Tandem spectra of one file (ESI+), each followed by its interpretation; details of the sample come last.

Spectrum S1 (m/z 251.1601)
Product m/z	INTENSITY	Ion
70.0654	62	C4H8N+
72.0811	999	C4H10N+
84.0809	62	C5H10N+
89.1074	49	C4H13N2+
114.8931	170
149.0114	44
198.1125	334	C10H16NO3+ (loss of 2 H2O + NH3)
215.1392	191	C10H19N2O3+ (loss of 2 H2O)
216.1233	390	C10H18NO4+ (loss of H2O + NH3)
233.1499	99	C10H21N2O4+ (loss of H2O)
234.1335	72	C10H20NO5+ (loss of NH3)
251.1604	408	C10H23N2O5+ (precursor)
Interpretation: Likely formula C10H22N2O5 ([M+H]+, ion C10H23N2O5+). Class: Organooxygen compounds. Elutes at 15 s.
Ranked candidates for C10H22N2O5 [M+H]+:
  NCCCCNCC(=O)C(O)C(O)C(O)CO (in silico): 0.05
  NCCCCNC1C(O)OC(CO)C(O)C1O (in silico): 0.04
  NCCCCNCC1(O)OC(CO)C(O)C1O (in silico): 0.04
  NCCCCNC(C=O)C(O)C(O)C(O)CO (in silico): 0.03
  other: 0.84

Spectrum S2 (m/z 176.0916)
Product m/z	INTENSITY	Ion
58.0655	43	C3H8N+
60.0561	302
70.0655	434	C4H8N+
71.0687	35
72.0449	81	C3H6NO+
72.0812	39	C4H10N+
74.0603	179	C3H8NO+
85.0285	59	C4H5O2+ (loss of C3H9NO2)
86.0602	336	C4H8NO+ (loss of C3H6O3)
87.0442	34	C4H7O2+ (loss of C3H7NO2)
97.0284	128	C5H5O2+ (loss of C2H9NO2)
98.0600	164	C5H8NO+ (loss of C2H6O3)
110.0600	133	C6H8NO+ (loss of CH6O3)
112.0759	124	C6H10NO+ (loss of CH2O2 + H2O)
114.0551	64	C5H8NO2+ (loss of C2H6O2)
116.0706	401	C5H10NO2+ (loss of C2H4O2)
130.0881	35
130.0975	93
140.0705	100	C7H10NO2+ (loss of 2 H2O)
143.0578	40
158.0813	815	C7H12NO3+ (loss of H2O)
176.0918	999	C7H14NO4+ (precursor)
Interpretation: Likely formula C7H13NO4 ([M+H]+, ion C7H14NO4+). Class: Carboxylic acids and derivatives. Elutes at 15 s.
Ranked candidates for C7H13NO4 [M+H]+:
  Spermidic acid, O=C(O)CCCNCCC(=O)O: 0.14
  CC(CC(=O)O)NC(C)C(=O)O: 0.05
  other: 0.81

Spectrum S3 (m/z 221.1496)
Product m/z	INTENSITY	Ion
70.0655	80	C4H8N+
72.0811	999	C4H10N+
144.1019	72	C7H14NO2+ (loss of C2H7NO2)
168.1020	143	C9H14NO2+ (loss of 2 H2O + NH3)
185.1286	98	C9H17N2O2+ (loss of 2 H2O)
186.1125	289	C9H16NO3+ (loss of H2O + NH3)
203.1390	69	C9H19N2O3+ (loss of H2O)
204.1232	167	C9H18NO4+ (loss of NH3)
221.1497	192	C9H21N2O4+ (precursor)
Interpretation: Likely formula C9H20N2O4 ([M+H]+, ion C9H21N2O4+). Class: Organooxygen compounds. Elutes at 15 s.
Ranked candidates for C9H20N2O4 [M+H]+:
  NCCCCNCC(=O)C(O)C(O)CO (in silico): 0.18
  2-(4-aminobutylamino)oxane-3,4,5-triol, NCCCCNC1OCC(O)C(O)C1O: 0.07
  other: 0.75

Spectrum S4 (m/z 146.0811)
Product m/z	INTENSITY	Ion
58.0656	190	C3H8N+ (loss of C3H4O3)
72.0447	65	C3H6NO+ (loss of C3H6O2)
74.0603	172	C3H8NO+ (loss of C3H4O2)
84.0809	123	C5H10N+ (loss of CH2O3)
86.0601	833	C4H8NO+ (loss of C2H4O2)
87.0441	111	C4H7O2+ (loss of C2H5NO)
100.0757	74	C5H10NO+ (loss of CH2O2)
100.1122	41
101.0597	36	C5H9O2+ (loss of CH3NO)
124.0150	35
128.0706	371	C6H10NO2+ (loss of H2O)
146.0813	999	C6H12NO3+ (precursor)
Interpretation: Composition C6H12NO3+; not identified further. Elutes at 18 s.

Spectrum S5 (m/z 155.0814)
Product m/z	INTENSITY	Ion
95.0604	575	C5H7N2+ (loss of C2H4O2)
109.0760	84	C6H9N2+ (loss of CH2O2)
110.0713	88
112.0393	48	C5H6NO2+ (loss of C2H5N)
131.0190	72
136.9311	55
137.0709	999	C7H9N2O+ (loss of H2O)
138.0746	47
155.0814	464	C7H11N2O2+ (precursor)
Interpretation: Likely formula C7H10N2O2 ([M+H]+, ion C7H11N2O2+). Elutes at 19 s.
Ranked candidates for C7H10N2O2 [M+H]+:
  3-(1-methylimidazol-4-yl)propanoic acid, Cn1cnc(CCC(=O)O)c1: 0.10
  other: 0.90

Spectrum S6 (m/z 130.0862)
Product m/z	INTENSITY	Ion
70.0655	468	C4H8N+ (loss of C2H4O2)
72.0811	50	C4H10N+ (loss of C2H2O2)
84.0445	482	C4H6NO+ (loss of C2H6O)
84.0809	999	C5H10N+ (loss of CH2O2)
130.0863	513	C6H12NO2+ (precursor)
Interpretation: Composition C6H12NO2+; not identified further. Class: Carboxylic acids and derivatives. Elutes at 19 s.

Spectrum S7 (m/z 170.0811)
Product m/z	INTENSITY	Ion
108.0444	53	C6H6NO+ (loss of C2H6O2)
126.0550	57	C6H8NO2+ (loss of C2H4O)
134.0600	248	C8H8NO+ (loss of 2 H2O)
152.0707	999	C8H10NO2+ (loss of H2O)
170.0810	347	C8H12NO3+ (precursor)
Interpretation: Composition C8H12NO3+; not identified further. Class: Pyridines and derivatives. Elutes at 19 s.

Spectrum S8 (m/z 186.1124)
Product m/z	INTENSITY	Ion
70.0655	173	C4H8N+
72.0808	48	C4H10N+
82.0654	60	C5H8N+
84.0442	47	C4H6NO+
84.0810	170	C5H10N+
96.0441	32	C5H6NO+ (loss of C4H10O2)
98.0599	36	C5H8NO+ (loss of C4H8O2)
116.0706	379	C5H10NO2+ (loss of C4H6O)
122.0595	37	C7H8NO+ (loss of C2H8O2)
126.0551	73	C6H8NO2+ (loss of C3H8O)
126.0914	94	C7H12NO+ (loss of C2H4O2)
128.0706	255	C6H10NO2+ (loss of C3H6O)
138.0550	133	C7H8NO2+ (loss of C2H8O)
139.0863	61
140.0711	83	C7H10NO2+ (loss of C2H6O)
140.1069	212	C8H14NO+ (loss of CH2O2)
142.0856	41	C7H12NO2+ (loss of C2H4O)
144.0655	54	C6H10NO3+ (loss of C3H6)
150.0544	46
157.9757	81
158.9716	48
168.0654	77
168.1013	160	C9H14NO2+ (loss of H2O)
169.0967	85
172.9514	32
175.9855	48
176.9821	46
186.1117	999	C9H16NO3+ (precursor)
Interpretation: Composition C9H16NO3+; not identified further. Elutes at 20 s.

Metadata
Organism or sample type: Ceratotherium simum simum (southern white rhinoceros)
Instrument: Q Exactive
Setting: zoo
Latitude and longitude as deposited: 32.88 N, 117.23 W
Method: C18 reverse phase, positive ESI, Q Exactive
Sex: female
Extract: methanol-water (1:1)
Health: healthy
Material: feces
Title: SD Zoo - Rhino fecal samples 2019
